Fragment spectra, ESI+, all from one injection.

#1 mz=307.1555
top [>60%] | 307.1533 [C17H23O5+ (precursor)]
high [25-60%] | 275.1280 [C16H19O4+ (loss of CH4O)] 247.1327 [C15H19O3+ (loss of C2H4O2)] 121.1015
mid [5-25%] | 305.1736 289.1797 289.1435 [C17H21O4+ (loss of H2O)] 257.1172 [C16H17O3+ (loss of CH6O2)] 247.0964 [C14H15O4+ (loss of C3H8O)] 233.1172 [C14H17O3+ (loss of C3H6O2)] 231.1381 [C15H19O2+ (loss of C2H4O3)] 229.1227 [C15H17O2+ (loss of C2H6O3)] 219.0655 [C12H11O4+ (loss of C5H12O)] 215.1069 [C14H15O2+ (loss of C3H8O3)] 203.1070 [C13H15O2+] 201.1275 [C14H17O+] 189.0912 [C12H13O2+] 187.1119 [C13H15O+] 185.1328 [C14H17+] 175.1120 [C12H15O+] 173.0963 [C12H13O+] 165.0912 [C10H13O2+] 161.0963 [C11H13O+] 159.1170 [C12H15+] 157.1014 [C12H13+] 147.0806 [C10H11O+] 145.1014 [C11H13+] 137.0963 [C9H13O+] 135.0807 [C9H11O+] 133.1013 [C10H13+] 123.0807 [C8H11O+] 119.0858 [C9H11+] 109.0652 [C7H9O+] 107.0860 [C8H11+] 95.0861 [C7H11+] 81.0705 [C6H9+]
Interpretation: Composition C17H23O5+; not identified further. Estimated probability 1.00. RT = 8.6 min

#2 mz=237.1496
top [>60%] | 237.1485 [C14H21O3+ (precursor)]
high [25-60%] | 111.0444 [C6H7O2+] 95.0860 [C7H11+]
mid [5-25%] | 235.1693 235.1328 219.1381 [C14H19O2+ (loss of H2O)] 209.1537 [C13H21O2+ (loss of CO)] 205.1225 [C13H17O2+ (loss of CH4O)] 181.1588 [C12H21O+ (loss of C2O2)] 179.1068 [C11H15O2+ (loss of C3H6O)] 177.1275 [C12H17O+ (loss of C2H4O2)] 177.0911 [C11H13O2+ (loss of C3H8O)] 175.1483 [C13H19+ (loss of CH2O3)] 175.1119 [C12H15O+ (loss of C2H6O2)] 173.1326 [C13H17+ (loss of CH2O2 + H2O)] 167.1432 [C11H19O+ (loss of C3H2O2)] 163.1118 [C11H15O+ (loss of C3H6O2)] 163.0754 [C10H11O2+ (loss of C4H10O)] 161.0961 [C11H13O+ (loss of C3H8O2)] 159.1169 [C12H15+ (loss of C2H6O3)] 159.0653 149.0962 [C10H13O+ (loss of C4H8O2)] 139.0754 [C8H11O2+ (loss of C6H10O)] 135.0806 [C9H11O+] 133.1013 [C10H13+] 131.0856 [C10H11+] 125.0599 [C7H9O2+] 121.1014 119.0858 [C9H11+] 109.1016 [C8H13+] 107.0859 [C8H11+] 97.0653 [C6H9O+] 93.0704 [C7H9+] 83.0497 [C5H7O+] 81.0705 [C6H9+] 67.0549 [C5H7+]
Interpretation: Composition C14H21O3+; not identified further. Estimated probability 0.99. RT = 8.6 min

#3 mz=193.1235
top [>60%] | 193.1225 [C12H17O2+ (precursor)] 147.1170 [C11H15+ (loss of CH2O2)]
high [25-60%] | 191.1069 175.1120 [C12H15O+ (loss of H2O)] 165.1275 [C11H17O+ (loss of CO)] 133.1013 [C10H13+ (loss of C2H4O2)]
mid [5-25%] | 191.1432 173.0963 163.1118 [C11H15O+ (loss of CH2O)] 161.0598 157.1013 [C12H13+ (loss of 2 H2O)] 151.1118 [C10H15O+ (loss of C2H2O)] 151.0756 [C9H11O2+ (loss of C3H6)] 149.0963 [C10H13O+ (loss of C2H4O)] 148.1203 147.0807 [C10H11O+ (loss of C2H6O)] 145.1013 [C11H13+ (loss of CH4O2)] 137.0961 [C9H13O+ (loss of C3H4O)] 135.1170 [C10H15+ (loss of C2H2O2)] 135.0806 [C9H11O+ (loss of C3H6O)] 133.0650 [C9H9O+ (loss of C3H8O)] 131.0857 [C10H11+ (loss of C2H6O2)] 123.0444 [C7H7O2+ (loss of C5H10)] 121.1015 121.0651 [C8H9O+ (loss of C4H8O)] 119.0859 [C9H11+ (loss of C3H6O2)] 119.0495 [C8H7O+ (loss of C4H10O)] 111.0444 [C6H7O2+ (loss of C6H10)] 109.0652 [C7H9O+ (loss of C5H8O)] 107.0860 [C8H11+ (loss of C4H6O2)] 105.0704 [C8H9+ (loss of C4H8O2)] 95.0861 [C7H11+ (loss of C5H6O2)] 93.0705 [C7H9+] 91.0548 [C7H7+] 83.0498 [C5H7O+] 81.0705 [C6H9+]
Interpretation: Composition C12H17O2+; not identified further. Estimated probability 1.00. RT = 8.6 min

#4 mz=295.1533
top [>60%] | 295.1516 [C14H24NaO5+ (precursor)]
mid [5-25%] | 293.1734 263.1641 95.0497 [C6H7O+]
low [<5%] | 293.1540 277.1802 263.1286 245.1538 245.0943 237.1273 237.1121 235.1480 235.1328 [C14H19O3+ (loss of H5NaO2)] 235.1118 219.1381 [C14H19O2+ (loss of H5NaO3)] 217.1589 217.1227 [C14H17O2+ (loss of H7NaO3)] 205.1227 [C13H17O2+ (loss of CH7NaO3)] 203.1065 [C13H15O2+ (loss of CH9NaO3)] 191.1068 [C12H15O2+] 175.1118 [C12H15O+] 173.0962 [C12H13O+] 163.1120 [C11H15O+] 161.0961 [C11H13O+] 159.1170 [C12H15+] 149.0963 [C10H13O+] 147.0805 [C10H11O+] 145.1013 [C11H13+] 135.0806 [C9H11O+] 133.1013 [C10H13+] 123.0807 [C8H11O+] 121.1015 119.0857 [C9H11+] 109.0653 [C7H9O+] 107.0861 [C8H11+] 95.0861 [C7H11+]
Interpretation: Likely formula C14H24O5 ([M+Na]+, ion C14H24NaO5+). This ion alone may not settle the call. Estimated probability 0.93. RT = 8.5 min

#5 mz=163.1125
top [>60%] | 163.1118 [C11H15O+ (precursor)]
mid [5-25%] | 161.1326 161.0962 145.1013 [C11H13+ (loss of H2O)] 135.1169 [C10H15+ (loss of CO)] 135.0806 [C9H11O+ (loss of C2H4)] 121.1014 119.0858 [C9H11+ (loss of C2H4O)] 107.0859 [C8H11+ (loss of C3H4O)] 105.0703 [C8H9+ (loss of C3H6O)] 105.0339 [C7H5O+ (loss of C4H10)] 93.0704 [C7H9+ (loss of C4H6O)] 79.0549 [C6H7+ (loss of C5H8O)]
low [<5%] | 161.0598 147.1168 147.0806 [C10H11O+ (loss of CH4)] 145.0648 143.0856 137.0962 [C9H13O+ (loss of C2H2)] 133.1013 [C10H13+ (loss of CH2O)] 133.0649 [C9H9O+ (loss of C2H6)] 123.0807 [C8H11O+ (loss of C3H4)] 121.0650 [C8H9O+ (loss of C3H6)] 120.0892 117.0701 [C9H9+ (loss of C2H6O)] 109.0653 [C7H9O+ (loss of C4H6)] 107.0496 [C7H7O+ (loss of C4H8)] 100.0248 97.0653 [C6H9O+ (loss of C5H6)] 95.0861 [C7H11+ (loss of C4H4O)] 95.0497 [C6H7O+ (loss of C5H8)] 91.0547 [C7H7+ (loss of C4H8O)] 85.0654 [C5H9O+ (loss of C6H6)] 81.0705 [C6H9+ (loss of C5H6O)] 67.0549 [C5H7+ (loss of C6H8O)] 55.0186 [C3H3O+]
Interpretation: Composition C11H15O+; not identified further. Estimated probability 1.00. RT = 8.5 min

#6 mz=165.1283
top [>60%] | 165.1275 [C11H17O+ (precursor)]
mid [5-25%] | 163.1118 163.0755 147.1169 [C11H15+ (loss of H2O)] 137.0962 [C9H13O+ (loss of C2H4)] 123.0807 [C8H11O+ (loss of C3H6)] 121.1014 119.0858 [C9H11+ (loss of C2H6O)] 109.0652 [C7H9O+ (loss of C4H8)] 107.0860 [C8H11+ (loss of C3H6O)] 105.0703 [C8H9+ (loss of C3H8O)] 95.0860 [C7H11+ (loss of C4H6O)] 93.0704 [C7H9+ (loss of C4H8O)] 84.9603 81.0705 [C6H9+ (loss of C5H8O)]
low [<5%] | 163.1481 148.1202 147.0807 145.1014 142.9671 137.1326 [C10H17+ (loss of CO)] 135.0806 [C9H11O+ (loss of C2H6)] 123.1171 [C9H15+ (loss of C2H2O)] 121.0650 [C8H9O+ (loss of C3H8)] 109.1016 [C8H13+ (loss of C3H4O)] 107.0496 [C7H7O+ (loss of C4H10)] 105.0339 100.0248 97.0653 [C6H9O+ (loss of C5H8)] 95.0497 [C6H7O+ (loss of C5H10)] 91.0547 [C7H7+ (loss of C4H10O)] 83.0498 [C5H7O+ (loss of C6H10)] 79.0549 [C6H7+ (loss of C5H10O)] 69.0706 [C5H9+ (loss of C6H8O)] 69.0342 [C4H5O+ (loss of C7H12)] 67.0549 [C5H7+ (loss of C6H10O)]
Interpretation: Composition C11H17O+; not identified further. Likely class: Organooxygen compounds. Estimated probability 1.00. RT = 8.6 min

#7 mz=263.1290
top [>60%] | 263.1278 [C15H19O4+ (precursor)]
high [25-60%] | 261.1486 203.1068 [C13H15O2+ (loss of C2H4O2)] 149.0599 [C9H9O2+]
mid [5-25%] | 261.1850 261.1122 245.1538 245.1176 [C15H17O3+ (loss of H2O)] 231.1019 [C14H15O3+ (loss of CH4O)] 221.1173 [C13H17O3+ (loss of C2H2O)] 217.1225 [C14H17O2+ (loss of CH2O2)] 205.1225 [C13H17O2+ (loss of C2H2O2)] 203.1432 201.1275 [C14H17O+ (loss of CH2O3)] 201.0912 [C13H13O2+ (loss of C2H6O2)] 191.1067 [C12H15O2+ (loss of C3H4O2)] 189.1276 [C13H17O+ (loss of C2H2O3)] 189.0912 [C12H13O2+ (loss of C3H6O2)] 187.1120 [C13H15O+ (loss of C2H4O3)] 185.0963 [C13H13O+ (loss of C2H6O3)] 175.1119 [C12H15O+ (loss of C3H4O3)] 173.0963 [C12H13O+ (loss of C3H6O3)] 163.0754 [C10H11O2+] 161.0962 [C11H13O+] 159.1169 [C12H15+] 157.1014 [C12H13+] 149.0963 [C10H13O+] 145.1013 [C11H13+] 143.0857 [C11H11+] 133.1013 [C10H13+] 131.0857 [C10H11+] 123.0443 [C7H7O2+] 121.0651 [C8H9O+] 107.0860 [C8H11+] 101.0238 [C4H5O3+] 95.0497 [C6H7O+]
Interpretation: Composition C15H19O4+; not identified further. Estimated probability 1.00. RT = 8.6 min

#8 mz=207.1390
top [>60%] | 207.1382 [C13H19O2+ (precursor)]
high [25-60%] | 205.1226 189.1276 [C13H17O+ (loss of H2O)] 161.1326 [C12H17+ (loss of CH2O2)] 147.1170 [C11H15+ (loss of C2H4O2)] 135.1171 [C10H15+ (loss of C3H4O2)] 133.1014 [C10H13+ (loss of C3H6O2)] 109.0652 [C7H9O+ (loss of C6H10O)]
mid [5-25%] | 191.1069 [C12H15O2+ (loss of CH4)] 179.1434 [C12H19O+ (loss of CO)] 171.1170 [C13H15+ (loss of 2 H2O)] 170.1541 163.1119 [C11H15O+ (loss of C2H4O)] 161.0964 [C11H13O+ (loss of C2H6O)] 153.1276 [C10H17O+ (loss of C3H2O)] 149.0963 [C10H13O+ (loss of C3H6O)] 147.0806 [C10H11O+ (loss of C3H8O)] 145.1014 [C11H13+ (loss of C2H6O2)] 137.0963 [C9H13O+ (loss of C4H6O)] 135.0806 [C9H11O+ (loss of C4H8O)] 131.0857 [C10H11+ (loss of C3H8O2)] 125.0601 [C7H9O2+ (loss of C6H10)] 123.0807 [C8H11O+ (loss of C5H8O)] 121.1015 119.0859 [C9H11+ (loss of C4H8O2)] 107.0860 [C8H11+] 105.0704 [C8H9+] 97.0653 [C6H9O+] 95.0861 [C7H11+] 93.0705 [C7H9+] 91.0548 [C7H7+] 85.0291 [C4H5O2+] 84.9603 81.0706 [C6H9+] 71.0499 [C4H7O+] 69.0706 [C5H9+]
Interpretation: Composition C13H19O2+; not identified further. Estimated probability 0.99. RT = 8.6 min

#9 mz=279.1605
top [>60%] | 279.1586 [C16H23O4+ (precursor)] 149.0235 [C8H5O3+]
mid [5-25%] | 277.1800 277.1436 261.1489 [C16H21O3+ (loss of H2O)] 247.1330 [C15H19O3+ (loss of CH4O)] 247.0967 219.1382 [C14H19O2+ (loss of C2H4O2)] 219.1019 [C13H15O3+ (loss of C3H8O)] 217.1224 [C14H17O2+ (loss of C2H6O2)] 205.1225 [C13H17O2+ (loss of C3H6O2)] 205.0862 [C12H13O3+ (loss of C4H10O)] 203.1068 [C13H15O2+ (loss of C3H8O2)] 201.1276 [C14H17O+ (loss of C2H6O3)] 201.0912 [C13H13O2+ (loss of C3H10O2)] 191.1067 [C12H15O2+ (loss of C4H8O2)] 189.0912 [C12H13O2+ (loss of C4H10O2)] 187.1119 [C13H15O+ (loss of C3H8O3)] 177.0913 [C11H13O2+] 175.1121 [C12H15O+] 173.0964 [C12H13O+] 161.0963 [C11H13O+] 159.1170 [C12H15+] 159.0806 [C11H11O+] 157.1013 [C12H13+] 149.0963 [C10H13O+] 147.1170 [C11H15+] 145.1013 [C11H13+] 133.1014 [C10H13+] 131.0858 [C10H11+] 121.1015 119.0859 [C9H11+] 109.1016 [C8H13+] 107.0860 [C8H11+] 95.0861 [C7H11+] 93.0704 [C7H9+]
Interpretation: Likely formula C16H22O4 ([M+H]+, ion C16H23O4+). Estimated probability 1.00. RT = 8.5 min.
Ranked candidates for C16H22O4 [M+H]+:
- Dibutyl phthalate, CCCCOC(=O)c1ccccc1C(=O)OCCCC, p=16%
- CC(=O)OCc1c(C)c(C)c(C)c(COC(C)=O)c1C, p=6%
- something else, p=78%

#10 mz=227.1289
top [>60%] | 227.1281 [C12H19O4+ (precursor)] 139.1119 [C9H15O+ (loss of C3H4O3)]
high [25-60%] | 209.1174 [C12H17O3+ (loss of H2O)] 191.1068 [C12H15O2+ (loss of 2 H2O)] 167.1068 [C10H15O2+ (loss of C2H4O2)] 163.1119 [C11H15O+ (loss of CH2O2 + H2O)]
mid [5-25%] | 225.1489 225.1279 199.1120 193.1226 185.0965 183.1172 181.1224 [C11H17O2+ (loss of CH2O2)] 169.1015 165.1276 [C11H17O+ (loss of CH2O3)] 153.1276 [C10H17O+ (loss of C2H2O3)] 151.1120 [C10H15O+ (loss of C2H4O3)] 149.0963 [C10H13O+ (loss of C2H6O3)] 147.1170 [C11H15+ (loss of CH4O4)] 145.1013 [C11H13+ (loss of CH6O4)] 140.1152 135.1170 [C10H15+ (loss of C2H4O4)] 135.0806 [C9H11O+ (loss of C3H8O3)] 131.0858 [C10H11+ (loss of C2H8O4)] 125.0600 [C7H9O2+] 121.1015 119.0859 [C9H11+] 113.0600 [C6H9O2+] 109.1016 [C8H13+] 109.0652 [C7H9O+] 107.0860 [C8H11+] 97.0653 [C6H9O+] 95.0861 [C7H11+] 93.0704 [C7H9+] 81.0706 [C6H9+] 67.0549 [C5H7+]
Interpretation: Composition C12H19O4+; not identified further. Estimated probability 1.00. RT = 8.5 min

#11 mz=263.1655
top [>60%] | 263.1642 [C16H23O3+ (precursor)]
high [25-60%] | 245.1537 [C16H21O2+ (loss of H2O)] 203.1068 [C13H15O2+ (loss of C3H8O)] 149.0598 [C9H9O2+] 101.0238 [C4H5O3+] 95.0497 [C6H7O+]
mid [5-25%] | 261.1850 261.1489 245.1176 231.1018 221.1536 [C14H21O2+ (loss of C2H2O)] 221.1174 [C13H17O3+ (loss of C3H6)] 217.1225 [C14H17O2+ (loss of C2H6O)] 205.1225 [C13H17O2+ (loss of C3H6O)] 203.1432 [C14H19O+ (loss of C2H4O2)] 189.1274 [C13H17O+ (loss of C3H6O2)] 189.0912 [C12H13O2+ (loss of C4H10O)] 187.1120 [C13H15O+ (loss of C3H8O2)] 185.0963 [C13H13O+ (loss of C3H10O2)] 175.1119 [C12H15O+ (loss of C4H8O2)] 163.0754 [C10H11O2+] 161.0962 [C11H13O+] 159.1169 [C12H15+] 157.1014 [C12H13+] 149.0962 [C10H13O+] 147.1170 [C11H15+] 147.0806 [C10H11O+] 145.1012 [C11H13+] 135.0806 [C9H11O+] 133.1013 [C10H13+] 131.0857 [C10H11+] 123.0443 [C7H7O2+] 121.0651 [C8H9O+] 119.0858 [C9H11+] 107.0859 [C8H11+] 95.0861 [C7H11+]
Interpretation: Composition C16H23O3+; not identified further. Estimated probability 1.00. RT = 8.6 min

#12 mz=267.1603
top [>60%] | 249.1485 [C15H21O3+ (loss of H2O)]
high [25-60%] | 267.1586 [C15H23O4+ (precursor)] 231.1381 [C15H19O2+ (loss of 2 H2O)] 221.1537 [C14H21O2+ (loss of CH2O2)] 185.1326 [C14H17+ (loss of CH6O4)] 111.0444 [C6H7O2+]
mid [5-25%] | 255.1591 250.1525 237.1486 [C14H21O3+ (loss of CH2O)] 213.1276 [C15H17O+ (loss of 3 H2O)] 209.0965 207.1379 [C13H19O2+ (loss of C2H4O2)] 207.1014 [C12H15O3+ (loss of C3H8O)] 203.1433 [C14H19O+ (loss of CH2O2 + H2O)] 195.1169 [C15H15+ (loss of H8O4)] 189.1275 [C13H17O+ (loss of C2H6O3)] 181.1589 [C12H21O+ (loss of C3H2O3)] 171.1169 [C13H15+ (loss of C2H8O4)] 167.1432 [C11H19O+] 165.1276 [C11H17O+] 165.0911 [C10H13O2+] 161.1323 [C12H17+] 147.1167 [C11H15+] 147.0805 [C10H11O+] 137.0963 [C9H13O+] 137.0600 [C8H9O2+] 135.0806 [C9H11O+] 133.1013 [C10H13+] 131.0855 [C10H11+] 121.1014 119.0857 [C9H11+] 107.0859 [C8H11+] 105.0703 [C8H9+] 95.0860 [C7H11+] 93.0705 [C7H9+] 81.0705 [C6H9+]
Interpretation: Composition C15H23O4+; not identified further. Estimated probability 0.99. RT = 8.6 min

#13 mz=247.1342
top [>60%] | 247.1331 [C15H19O3+ (precursor)] 149.0599 [C9H9O2+ (loss of C6H10O)]
mid [5-25%] | 245.1538 245.1177 231.1381 229.1225 [C15H17O2+ (loss of H2O)] 219.1381 [C14H19O2+ (loss of CO)] 215.1069 [C14H15O2+ (loss of CH4O)] 205.1225 [C13H17O2+ (loss of C2H2O)] 203.1431 [C14H19O+ (loss of CO2)] 203.1068 [C13H15O2+ (loss of C2H4O)] 201.1275 [C14H17O+ (loss of CH2O2)] 189.1275 [C13H17O+ (loss of C2H2O2)] 189.0912 [C12H13O2+ (loss of C3H6O)] 187.1483 187.1119 [C13H15O+ (loss of C2H4O2)] 187.0756 [C12H11O2+ (loss of C3H8O)] 185.1327 [C14H17+ (loss of CH2O3)] 185.0964 [C13H13O+ (loss of C2H6O2)] 175.1120 [C12H15O+ (loss of C3H4O2)] 175.0755 [C11H11O2+ (loss of C4H8O)] 173.1327 [C13H17+ (loss of C2H2O3)] 173.0963 [C12H13O+ (loss of C3H6O2)] 171.1170 [C13H15+ (loss of C2H4O3)] 163.0754 [C10H11O2+ (loss of C5H8O)] 161.0962 [C11H13O+ (loss of C4H6O2)] 159.1169 [C12H15+ (loss of C3H4O3)] 159.0806 [C11H11O+ (loss of C4H8O2)] 157.1014 [C12H13+ (loss of C3H6O3)] 150.0631 145.1013 [C11H13+] 133.1013 [C10H13+] 131.0857 [C10H11+] 125.0600 [C7H9O2+] 119.0858 [C9H11+] 95.0861 [C7H11+]
Interpretation: Composition C15H19O3+; not identified further. Estimated probability 1.00. RT = 8.6 min

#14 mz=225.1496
top [>60%] | 225.1487 [C13H21O3+ (precursor)] 193.1225 [C12H17O2+ (loss of CH4O)] 147.1170 [C11H15+ (loss of C2H6O3)]
high [25-60%] | 207.1381 [C13H19O2+ (loss of H2O)] 179.1432 [C12H19O+ (loss of CH2O2)] 165.1275 [C11H17O+ (loss of C2H4O2)] 137.0962 [C9H13O+ (loss of C4H8O2)] 121.1015 119.0858 [C9H11+] 109.0652 [C7H9O+] 93.0704 [C7H9+] 81.0705 [C6H9+] 71.0499 [C4H7O+]
mid [5-25%] | 223.1484 223.1122 197.1327 197.0964 195.1019 [C11H15O3+ (loss of C2H6)] 183.1171 177.0912 [C11H13O2+ (loss of C2H8O)] 175.1120 [C12H15O+ (loss of CH6O2)] 165.0912 [C10H13O2+ (loss of C3H8O)] 163.1119 [C11H15O+ (loss of C2H6O2)] 161.1326 [C12H17+ (loss of CH2O2 + H2O)] 151.1119 [C10H15O+ (loss of C3H6O2)] 149.0963 [C10H13O+ (loss of C3H8O2)] 141.9589 139.1118 [C9H15O+ (loss of C4H6O2)] 133.1013 [C10H13+ (loss of C3H8O3)] 127.0757 [C7H11O2+ (loss of C6H10O)] 123.1171 [C9H15+] 123.0807 [C8H11O+] 109.1016 [C8H13+] 107.0860 [C8H11+] 105.0704 [C8H9+] 95.0861 [C7H11+]
Interpretation: Composition C13H21O3+; not identified further. Estimated probability 1.00. RT = 8.6 min

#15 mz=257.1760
top [>60%] | 207.1382 [C13H19O2+ (loss of CH6O2)] 193.1225 [C12H17O2+ (loss of C2H8O2)] 179.1432 [C12H19O+ (loss of C2H6O3)] 147.1169 [C11H15+]
high [25-60%] | 229.1226 225.1487 [C13H21O3+ (loss of CH4O)] 199.1119 197.1328 197.0964 183.1171 175.1120 [C12H15O+ (loss of C2H10O3)] 171.1170 [C13H15+ (loss of CH10O4)] 169.1013 [C13H13+ (loss of CH12O4)] 165.1276 [C11H17O+ (loss of C3H8O3)] 161.1326 [C12H17+ (loss of C2H8O4)] 157.1014 [C12H13+] 127.0756 [C7H11O2+] 119.0859 [C9H11+] 109.0652 [C7H9O+] 107.0860 [C8H11+] 93.0704 [C7H9+] 81.0705 [C6H9+] 71.0499 [C4H7O+]
mid [5-25%] | 223.1693 215.1069 213.1276 211.1484 199.1483 185.1327 [C14H17+ (loss of H8O4)] 185.0963 137.0962 [C9H13O+] 123.0807 [C8H11O+] 121.1015 111.0445 [C6H7O2+] 105.0703 [C8H9+] 95.0861 [C7H11+]
Interpretation: Likely formula C14H24O4 ([M+H]+, ion C14H25O4+). Estimated probability 0.91. RT = 8.6 min

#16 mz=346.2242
top [>60%] | 279.1593 [C16H23O4+ (loss of CH9NO2)] 247.1331 [C15H19O3+ (loss of C2H13NO3)] 226.2168 [C14H28NO+]
high [25-60%] | 149.0599 [C9H9O2+]
mid [5-25%] | 329.1748 327.1593 315.1588 313.1438 311.1850 [C17H27O5+ (loss of H2O + NH3)] 301.1796 287.1641 287.1272 285.1484 280.1623 271.1331 269.1538 267.1379 265.1437 [C15H21O4+ (loss of C2H11NO2)] 257.1537 [C17H21O2+ (loss of H11NO4)] 255.1381 248.1363 241.1226 229.1228 [C15H17O2+] 227.2201 219.1382 [C14H19O2+] 213.1276 [C15H17O+] 211.1120 201.1274 [C14H17O+] 199.1121 [C14H15O+] 197.1328 [C15H17+] 183.1170 [C14H15+] 171.1171 [C13H15+] 157.1013 [C12H13+] 135.0805 [C9H11O+] 119.0859 [C9H11+] 95.0861 [C7H11+]
Interpretation: Composition C17H32NO6+; not identified further. Estimated probability 0.99. RT = 8.6 min

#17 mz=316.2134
top [>60%] | 267.1591 [C15H23O4+ (loss of CH7NO)] 249.1485 [C15H21O3+ (loss of CH9NO2)]
high [25-60%] | 231.1380 [C15H19O2+ (loss of CH11NO3)]
mid [5-25%] | 299.1638 285.1487 271.1688 268.1626 257.1533 257.1164 255.1379 255.1015 250.1519 243.1380 241.1219 239.1644 [C14H23O3+ (loss of C2H7NO2)] 239.1433 229.1227 221.1538 [C14H21O2+ (loss of C2H9NO3)] 215.1069 213.1275 [C15H17O+] 203.1432 [C14H19O+] 199.1121 [C14H15O+] 197.1327 [C15H17+] 195.1171 185.1327 [C14H17+] 171.1167 [C13H15+] 169.1013 [C13H13+] 157.1014 [C12H13+] 147.0805 [C10H11O+] 133.1012 [C10H13+] 132.1020 121.1013 119.0858 [C9H11+] 111.0808 [C7H11O+] 111.0444 [C6H7O2+] 107.0860 [C8H11+]
Interpretation: Likely formula C16H26O5 ([M+NH4]+, ion C16H30NO5+). Estimated probability 0.98. RT = 8.5 min

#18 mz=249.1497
top [>60%] | 249.1487 [C15H21O3+ (precursor)]
mid [5-25%] | 247.1696 231.1381 [C15H19O2+ (loss of H2O)] 221.1537 [C14H21O2+ (loss of CO)] 217.1224 [C14H17O2+ (loss of CH4O)] 217.0862 213.1276 [C15H17O+ (loss of 2 H2O)] 207.1382 [C13H19O2+ (loss of C2H2O)] 203.1432 [C14H19O+ (loss of CH2O2)] 191.1068 [C12H15O2+ (loss of C3H6O)] 189.1275 [C13H17O+ (loss of C2H4O2)] 189.0912 [C12H13O2+ (loss of C3H8O)] 185.1327 [C14H17+ (loss of CH2O2 + H2O)] 175.1119 [C12H15O+ (loss of C3H6O2)] 175.0755 [C11H11O2+ (loss of C4H10O)] 173.0964 [C12H13O+ (loss of C3H8O2)] 171.1169 [C13H15+ (loss of C2H6O3)] 165.1275 [C11H17O+ (loss of C4H4O2)] 161.0961 [C11H13O+ (loss of C4H8O2)] 159.1169 [C12H15+ (loss of C3H6O3)] 149.0962 [C10H13O+] 147.1169 [C11H15+] 147.0806 [C10H11O+] 145.1013 [C11H13+] 137.0962 [C9H13O+] 135.0806 [C9H11O+] 133.1013 [C10H13+] 131.0857 [C10H11+] 121.1014 121.0650 [C8H9O+] 119.0858 [C9H11+] 111.0445 [C6H7O2+] 107.0859 [C8H11+] 105.0703 [C8H9+] 95.0861 [C7H11+] 93.0704 [C7H9+]
Interpretation: Composition C15H21O3+; not identified further. Estimated probability 1.00. RT = 8.5 min

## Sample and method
Listed for the study as a whole: Synechococcus, environmental samples
Instrument: Q Exactive HF-X
Preparation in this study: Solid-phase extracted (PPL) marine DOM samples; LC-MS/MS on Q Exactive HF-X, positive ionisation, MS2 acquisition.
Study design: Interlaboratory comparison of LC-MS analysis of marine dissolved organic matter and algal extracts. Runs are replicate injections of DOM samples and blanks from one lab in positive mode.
Method: positive mode, MS2, Q Exactive HF-X
Project: DOM Interlab-LCMS 2021 - lab 18
